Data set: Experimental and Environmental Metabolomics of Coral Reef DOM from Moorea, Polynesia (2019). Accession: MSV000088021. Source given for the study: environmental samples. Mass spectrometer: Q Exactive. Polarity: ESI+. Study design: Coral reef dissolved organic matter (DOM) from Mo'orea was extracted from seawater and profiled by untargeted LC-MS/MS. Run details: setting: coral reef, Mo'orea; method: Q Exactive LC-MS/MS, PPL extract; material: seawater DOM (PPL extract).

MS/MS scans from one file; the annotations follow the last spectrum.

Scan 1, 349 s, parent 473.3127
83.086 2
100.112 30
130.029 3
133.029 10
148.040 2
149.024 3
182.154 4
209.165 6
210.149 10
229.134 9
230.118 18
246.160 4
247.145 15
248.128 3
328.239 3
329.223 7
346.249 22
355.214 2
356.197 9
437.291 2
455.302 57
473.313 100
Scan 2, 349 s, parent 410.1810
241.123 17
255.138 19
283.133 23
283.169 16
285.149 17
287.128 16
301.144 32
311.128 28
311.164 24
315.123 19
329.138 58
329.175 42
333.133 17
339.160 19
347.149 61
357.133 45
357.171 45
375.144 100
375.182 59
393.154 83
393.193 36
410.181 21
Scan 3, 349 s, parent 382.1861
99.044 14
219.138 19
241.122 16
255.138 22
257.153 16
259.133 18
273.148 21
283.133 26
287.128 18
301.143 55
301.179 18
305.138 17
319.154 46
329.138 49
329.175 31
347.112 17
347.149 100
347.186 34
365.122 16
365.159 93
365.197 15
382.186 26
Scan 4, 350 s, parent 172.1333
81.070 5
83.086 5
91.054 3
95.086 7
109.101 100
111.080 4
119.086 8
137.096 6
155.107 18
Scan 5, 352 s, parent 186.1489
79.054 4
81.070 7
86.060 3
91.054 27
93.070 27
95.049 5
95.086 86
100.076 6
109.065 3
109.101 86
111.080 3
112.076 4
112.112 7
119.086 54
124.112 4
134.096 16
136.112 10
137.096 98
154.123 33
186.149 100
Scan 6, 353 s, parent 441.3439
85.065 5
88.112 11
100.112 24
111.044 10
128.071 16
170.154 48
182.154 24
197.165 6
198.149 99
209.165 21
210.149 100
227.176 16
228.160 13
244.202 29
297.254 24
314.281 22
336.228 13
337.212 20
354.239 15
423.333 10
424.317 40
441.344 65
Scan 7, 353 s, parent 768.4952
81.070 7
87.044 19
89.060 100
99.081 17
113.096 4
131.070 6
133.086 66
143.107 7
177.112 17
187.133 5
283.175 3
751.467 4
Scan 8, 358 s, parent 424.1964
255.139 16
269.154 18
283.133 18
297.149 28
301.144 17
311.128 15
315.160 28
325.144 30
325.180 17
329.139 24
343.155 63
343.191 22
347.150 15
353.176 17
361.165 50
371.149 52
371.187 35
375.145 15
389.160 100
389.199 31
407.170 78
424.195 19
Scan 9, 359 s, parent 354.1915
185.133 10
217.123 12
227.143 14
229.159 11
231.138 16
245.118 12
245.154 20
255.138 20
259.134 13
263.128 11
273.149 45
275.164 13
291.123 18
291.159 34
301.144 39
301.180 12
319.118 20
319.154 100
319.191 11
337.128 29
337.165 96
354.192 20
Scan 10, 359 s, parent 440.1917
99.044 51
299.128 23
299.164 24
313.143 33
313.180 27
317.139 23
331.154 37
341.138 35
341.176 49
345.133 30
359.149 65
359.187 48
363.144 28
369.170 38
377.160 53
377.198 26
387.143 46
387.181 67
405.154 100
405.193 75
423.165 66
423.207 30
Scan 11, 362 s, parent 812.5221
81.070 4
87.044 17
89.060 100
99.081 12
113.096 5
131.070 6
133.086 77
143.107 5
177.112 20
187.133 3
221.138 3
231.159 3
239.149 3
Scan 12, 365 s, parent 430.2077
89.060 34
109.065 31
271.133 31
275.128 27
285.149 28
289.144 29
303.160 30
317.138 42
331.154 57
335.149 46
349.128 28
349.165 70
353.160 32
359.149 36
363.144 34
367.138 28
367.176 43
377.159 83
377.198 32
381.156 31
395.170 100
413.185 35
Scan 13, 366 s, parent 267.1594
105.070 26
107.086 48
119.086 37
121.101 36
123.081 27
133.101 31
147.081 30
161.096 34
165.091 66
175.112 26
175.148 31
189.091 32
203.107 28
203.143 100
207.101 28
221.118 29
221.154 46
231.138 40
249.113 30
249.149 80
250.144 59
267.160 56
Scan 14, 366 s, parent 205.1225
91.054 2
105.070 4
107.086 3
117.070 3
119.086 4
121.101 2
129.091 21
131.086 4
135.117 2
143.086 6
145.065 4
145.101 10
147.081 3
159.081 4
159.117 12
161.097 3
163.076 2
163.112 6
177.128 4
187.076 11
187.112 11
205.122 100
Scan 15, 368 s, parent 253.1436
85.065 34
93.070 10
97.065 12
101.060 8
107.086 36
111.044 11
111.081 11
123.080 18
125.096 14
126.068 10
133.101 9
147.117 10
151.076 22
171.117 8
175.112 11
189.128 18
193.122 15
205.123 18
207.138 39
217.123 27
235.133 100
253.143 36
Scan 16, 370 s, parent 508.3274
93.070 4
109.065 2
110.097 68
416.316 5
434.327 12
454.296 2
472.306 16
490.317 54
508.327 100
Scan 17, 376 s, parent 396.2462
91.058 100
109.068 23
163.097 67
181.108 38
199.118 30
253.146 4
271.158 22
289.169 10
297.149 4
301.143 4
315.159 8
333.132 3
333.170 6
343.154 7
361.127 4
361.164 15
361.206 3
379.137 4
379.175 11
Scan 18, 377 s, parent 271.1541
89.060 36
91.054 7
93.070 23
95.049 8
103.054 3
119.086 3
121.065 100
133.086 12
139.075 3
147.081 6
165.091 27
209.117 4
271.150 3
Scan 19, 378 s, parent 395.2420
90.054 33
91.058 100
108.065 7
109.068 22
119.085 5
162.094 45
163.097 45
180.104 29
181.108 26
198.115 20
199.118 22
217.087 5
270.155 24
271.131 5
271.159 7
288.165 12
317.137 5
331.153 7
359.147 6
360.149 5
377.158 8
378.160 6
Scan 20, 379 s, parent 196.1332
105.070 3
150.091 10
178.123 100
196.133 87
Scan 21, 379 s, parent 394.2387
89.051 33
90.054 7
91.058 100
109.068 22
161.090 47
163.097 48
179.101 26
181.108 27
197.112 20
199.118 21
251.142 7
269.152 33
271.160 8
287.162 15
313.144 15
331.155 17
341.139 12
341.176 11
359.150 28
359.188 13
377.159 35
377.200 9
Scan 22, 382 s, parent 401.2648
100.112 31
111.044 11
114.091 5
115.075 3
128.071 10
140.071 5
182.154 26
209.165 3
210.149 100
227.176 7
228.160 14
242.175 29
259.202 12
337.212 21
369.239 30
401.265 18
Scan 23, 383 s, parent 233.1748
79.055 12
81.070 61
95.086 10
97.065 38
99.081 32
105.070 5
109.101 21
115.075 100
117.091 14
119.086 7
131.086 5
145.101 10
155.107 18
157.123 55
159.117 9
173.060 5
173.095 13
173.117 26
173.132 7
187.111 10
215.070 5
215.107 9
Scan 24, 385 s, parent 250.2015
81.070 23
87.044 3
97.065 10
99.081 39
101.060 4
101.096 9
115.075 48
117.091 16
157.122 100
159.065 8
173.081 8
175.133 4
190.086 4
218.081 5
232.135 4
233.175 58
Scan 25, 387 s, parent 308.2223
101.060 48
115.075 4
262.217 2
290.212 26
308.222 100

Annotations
1 (473.3127): Ion C26H41N4O4+, likely [M+H]+ of C26H40N4O4; structure open. Confidence 0.98.
Peaks: 100.112: C6H14N+; 133.029: C8H5O2+; 149.024: C8H5O3+; 182.154: C11H20NO+; 209.165: C12H21N2O+; 210.149: C12H20NO2+; 229.134: C14H17N2O+; 230.118: C14H16NO2+; 246.160: C14H20N3O+; 247.145: C14H19N2O2+; 248.128: C14H18NO3+; 328.239: C20H30N3O+; 329.223: C20H29N2O2+; 346.249: C20H32N3O2+; 356.197: C20H26N3O3+; 455.302: C26H39N4O3+; 473.313: C26H41N4O4+ (precursor)
2 (410.1810): Composition C20H28NO8+; not identified further. Confidence 0.99.
Peaks: 241.123: C16H17O2+; 255.138: C17H19O2+; 283.133: C18H19O3+; 283.169: C19H23O2+; 285.149: C18H21O3+; 287.128: C17H19O4+; 301.144: C18H21O4+; 311.128: C19H19O4+; 315.123: C18H19O5+; 329.138: C19H21O5+; 333.133: C18H21O6+; 347.149: C19H23O6+; 357.133: C20H21O6+; 375.144: C20H23O7+; 393.154: C20H25O8+; 410.181: C20H28NO8+ (precursor)
3 (382.1861): Composition C19H28NO7+; not identified further. Confidence 1.00.
Peaks: 99.044: C5H7O2+; 219.138: C14H19O2+; 241.122: C16H17O2+; 255.138: C17H19O2+; 257.153: C17H21O2+; 259.133: C16H19O3+; 273.148: C17H21O3+; 283.133: C18H19O3+; 287.128: C17H19O4+; 301.143: C18H21O4+; 305.138: C17H21O5+; 319.154: C18H23O5+; 329.138: C19H21O5+; 347.149: C19H23O6+; 365.159: C19H25O7+; 382.186: C19H28NO7+ (precursor)
4 (172.1333): Ion C9H18NO2+, likely [M+NH4]+ of C9H14O2; structure open.
Peaks: 81.070: C6H9+; 83.086: C6H11+; 95.086: C7H11+; 109.101: C8H13+; 119.086: C9H11+; 137.096: C9H13O+; 155.107: C9H15O2+
5 (186.1489): Composition C10H20NO2+; not identified further. Confidence 1.00.
Peaks: 79.054: C6H7+; 81.070: C6H9+; 91.054: C7H7+; 93.070: C7H9+; 95.049: C6H7O+; 95.086: C7H11+; 100.076: C5H10NO+; 109.101: C8H13+; 112.112: C7H14N+; 119.086: C9H11+; 134.096: C9H12N+; 136.112: C9H14N+; 137.096: C9H13O+; 154.123: C9H16NO+; 186.149: C10H20NO2+ (precursor)
6 (441.3439): Ion C23H45N4O4+, likely [M+H]+ of C23H44N4O4; structure open.
Peaks: 85.065: C5H9O+; 88.112: C5H14N+; 100.112: C6H14N+; 111.044: C6H7O2+; 128.071: C6H10NO2+; 170.154: C10H20NO+; 182.154: C11H20NO+; 197.165: C11H21N2O+; 198.149: C11H20NO2+; 209.165: C12H21N2O+; 210.149: C12H20NO2+; 227.176: C12H23N2O2+; 228.160: C12H22NO3+; 244.202: C12H26N3O2+; 297.254: C17H33N2O2+; 314.281: C17H36N3O2+; 354.239: C18H32N3O4+; 423.333: C23H43N4O3+; 424.317: C23H42N3O4+; 441.344: C23H45N4O4+ (precursor)
7 (768.4952): Ion C34H74NO17+, likely [M+NH4]+ of C34H70O17; structure open.
Possible structures for C34H70O17 [M+NH4]+ (probability): CCC(CO)(COCCOCCOCCOCCOCCOCCOCCO)COCCOCCOCCOCCOCCOCCOCCO (in silico) 7%; CCC(COCCOCCOCCOCCO)(COCCOCCOCCOCCOCCO)COCCOCCOCCOCCOCCO (in silico) 4%; not listed 89%
Peaks: 81.070: C6H9+; 87.044: C4H7O2+; 89.060: C4H9O2+; 99.081: C6H11O+; 131.070: C6H11O3+; 133.086: C6H13O3+; 143.107: C8H15O2+; 177.112: C8H17O4+; 187.133: C10H19O3+
8 (424.1964): Composition C21H30NO8+; not identified further.
Peaks: 255.139: C17H19O2+; 269.154: C18H21O2+; 283.133: C18H19O3+; 297.149: C19H21O3+; 301.144: C18H21O4+; 311.128: C19H19O4+; 315.160: C19H23O4+; 325.144: C20H21O4+; 329.139: C19H21O5+; 343.155: C20H23O5+; 347.150: C19H23O6+; 361.165: C20H25O6+; 371.149: C21H23O6+; 375.145: C20H23O7+; 389.160: C21H25O7+; 407.170: C21H27O8+; 424.195: C21H30NO8+ (precursor)
9 (354.1915): Ion C18H28NO6+, likely [M+NH4]+ of C18H24O6; structure open.
Peaks: 185.133: C14H17+; 217.123: C14H17O2+; 227.143: C16H19O+; 229.159: C16H21O+; 231.138: C15H19O2+; 245.118: C15H17O3+; 245.154: C16H21O2+; 255.138: C17H19O2+; 259.134: C16H19O3+; 263.128: C15H19O4+; 273.149: C17H21O3+; 275.164: C17H23O3+; 291.123: C16H19O5+; 291.159: C17H23O4+; 301.144: C18H21O4+; 319.154: C18H23O5+; 337.165: C18H25O6+; 354.192: C18H28NO6+ (precursor)
10 (440.1917): Ion C21H30NO9+, likely [M+NH4]+ of C21H26O9; structure open. Confidence 0.96.
Peaks: 99.044: C5H7O2+; 299.128: C18H19O4+; 299.164: C19H23O3+; 313.143: C19H21O4+; 313.180: C20H25O3+; 317.139: C18H21O5+; 331.154: C19H23O5+; 341.138: C20H21O5+; 345.133: C19H21O6+; 359.149: C20H23O6+; 363.144: C19H23O7+; 377.160: C20H25O7+; 387.143: C21H23O7+; 405.154: C21H25O8+; 423.165: C21H27O9+
11 (812.5221): Ion C36H78NO18+, likely [M+NH4]+ of C36H74O18; structure open. Class: Organooxygen compounds.
Possible structures for C36H74O18 [M+NH4]+ (probability): CCC(COCCOCCOCCOCCOCCO)(COCCOCCOCCOCCOCCO)COCCOCCOCCOCCOCCO 30%; CCC(COCCOCCOCCOCCO)(COCCOCCOCCOCCO)COCCOCCOCCOCCOCCOCCOCCO (in silico) 5%; CCC(CO)(COCCOCCOCCOCCOCCOCCOCCO)COCCOCCOCCOCCOCCOCCOCCOCCO (in silico) 4%; not listed 61%
Peaks: 81.070: C6H9+; 87.044: C4H7O2+; 89.060: C4H9O2+; 99.081: C6H11O+; 113.096: C7H13O+; 131.070: C6H11O3+; 133.086: C6H13O3+; 143.107: C8H15O2+; 177.112: C8H17O4+
12 (430.2077): Ion C20H32NO9+, likely [M+NH4]+ of C20H28O9; structure open. Confidence 0.98.
Peaks: 89.060: C4H9O2+; 109.065: C7H9O+; 271.133: C17H19O3+; 285.149: C18H21O3+; 289.144: C17H21O4+; 303.160: C18H23O4+; 317.138: C18H21O5+; 331.154: C19H23O5+; 335.149: C18H23O6+; 349.128: C18H21O7+; 349.165: C19H25O6+; 353.160: C18H25O7+; 359.149: C20H23O6+; 363.144: C19H23O7+; 367.138: C18H23O8+; 367.176: C19H27O7+; 377.159: C20H25O7+; 395.170: C20H27O8+
13 (267.1594): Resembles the [M+H]+ spectrum of Damsin (C=C1C(=O)OC2C1CCC(C)C1CCC(=O)C12C, m/z 249.1485); the precursor differs by +H2O. 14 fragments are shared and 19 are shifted. That gives C15H23O4+. The scaffold is a hypothesis.
Peaks: 105.070: C8H9+; 107.086: C8H11+; 119.086: C9H11+; 121.101: C9H13+; 123.081: C8H11O+; 133.101: C10H13+; 147.081: C10H11O+; 161.096: C11H13O+; 165.091: C10H13O2+; 175.112: C12H15O+; 175.148: C13H19+; 189.091: C12H13O2+; 203.143: C14H19O+; 207.101: C12H15O3+; 221.154: C14H21O2+; 231.138: C15H19O2+; 249.149: C15H21O3+; 267.160: C15H23O4+ (precursor)
14 (205.1225): Composition C13H17O2+; not identified further.
Peaks: 91.054: C7H7+; 105.070: C8H9+; 107.086: C8H11+; 117.070: C9H9+; 119.086: C9H11+; 121.101: C9H13+; 129.091: C7H13O2+; 131.086: C10H11+; 135.117: C10H15+; 143.086: C11H11+; 145.065: C10H9O+; 145.101: C11H13+; 147.081: C10H11O+; 159.081: C11H11O+; 159.117: C12H15+; 161.097: C11H13O+; 163.076: C10H11O2+; 163.112: C11H15O+; 177.128: C12H17O+; 187.112: C13H15O+; 205.122: C13H17O2+ (precursor)
15 (253.1436): Ion C14H21O4+, likely [M+H]+ of C14H20O4; structure open. Confidence 0.87.
Peaks: 85.065: C5H9O+; 93.070: C7H9+; 97.065: C6H9O+; 101.060: C5H9O2+; 107.086: C8H11+; 111.044: C6H7O2+; 111.081: C7H11O+; 123.080: C8H11O+; 125.096: C8H13O+; 133.101: C10H13+; 147.117: C11H15+; 151.076: C9H11O2+; 171.117: C13H15+; 175.112: C12H15O+; 189.128: C13H17O+; 193.122: C12H17O2+; 205.123: C13H17O2+; 207.138: C13H19O2+; 217.123: C14H17O2+; 235.133: C14H19O3+; 253.143: C14H21O4+ (precursor)
16 (508.3274): Composition C28H46NO7+; not identified further.
Peaks: 93.070: C7H9+; 110.097: C7H12N+; 416.316: C26H42NO3+; 434.327: C26H44NO4+; 472.306: C28H42NO5+; 490.317: C28H44NO6+; 508.327: C28H46NO7+ (precursor)
17 (396.2462): No annotation.
18 (271.1541): Composition C14H23O5+; not identified further. Confidence 1.00. May be an in-source fragment of 17.
Peaks: 89.060: C4H9O2+; 91.054: C7H7+; 93.070: C7H9+; 95.049: C6H7O+; 121.065: C8H9O+; 133.086: C6H13O3+; 147.081: C10H11O+; 165.091: C10H13O2+
19 (395.2420): Unknown.
20 (196.1332): Composition C11H18NO2+; not identified further.
Peaks: 150.091: C9H12NO+; 178.123: C11H16NO+; 196.133: C11H18NO2+ (precursor)
21 (394.2387): Unassigned.
22 (401.2648): Ion C20H37N2O6+, likely [M+H]+ of C20H36N2O6; structure open. Class: Fatty Acyls. Confidence 1.00.
Possible structures for C20H36N2O6 [M+H]+ (probability): COC(=O)CCCCC(=O)NCCCCCCNC(=O)CCCCC(=O)OC 24%; O=C(O)CCCCCC(=O)NCCCCCCNC(=O)CCCCCC(=O)O 3%; not listed 73%
Peaks: 100.112: C6H14N+; 111.044: C6H7O2+; 114.091: C6H12NO+; 128.071: C6H10NO2+; 140.071: C7H10NO2+; 182.154: C11H20NO+; 210.149: C12H20NO2+; 227.176: C12H23N2O2+; 228.160: C12H22NO3+; 242.175: C13H24NO3+; 259.202: C13H27N2O3+; 337.212: C18H29N2O4+; 369.239: C19H33N2O5+; 401.265: C20H37N2O6+ (precursor)
23 (233.1748): Composition C12H25O4+; not identified further.
Peaks: 79.055: C6H7+; 81.070: C6H9+; 95.086: C7H11+; 97.065: C6H9O+; 99.081: C6H11O+; 105.070: C8H9+; 109.101: C8H13+; 115.075: C6H11O2+; 117.091: C6H13O2+; 119.086: C9H11+; 131.086: C10H11+; 145.101: C11H13+; 155.107: C9H15O2+; 157.123: C9H17O2+; 173.117: C9H17O3+
24 (250.2015): Ion C12H28NO4+, likely [M+NH4]+ of C12H24O4; structure open. Confidence 0.97.
Peaks: 81.070: C6H9+; 97.065: C6H9O+; 99.081: C6H11O+; 101.060: C5H9O2+; 101.096: C6H13O+; 115.075: C6H11O2+; 117.091: C6H13O2+; 157.122: C9H17O2+; 233.175: C12H25O4+
25 (308.2223): Ion C18H30NO3+, likely [M+H]+ of C18H29NO3; structure open. Confidence 0.88.
Peaks: 101.060: C5H9O2+; 115.075: C6H11O2+; 290.212: C18H28NO2+; 308.222: C18H30NO3+ (precursor)
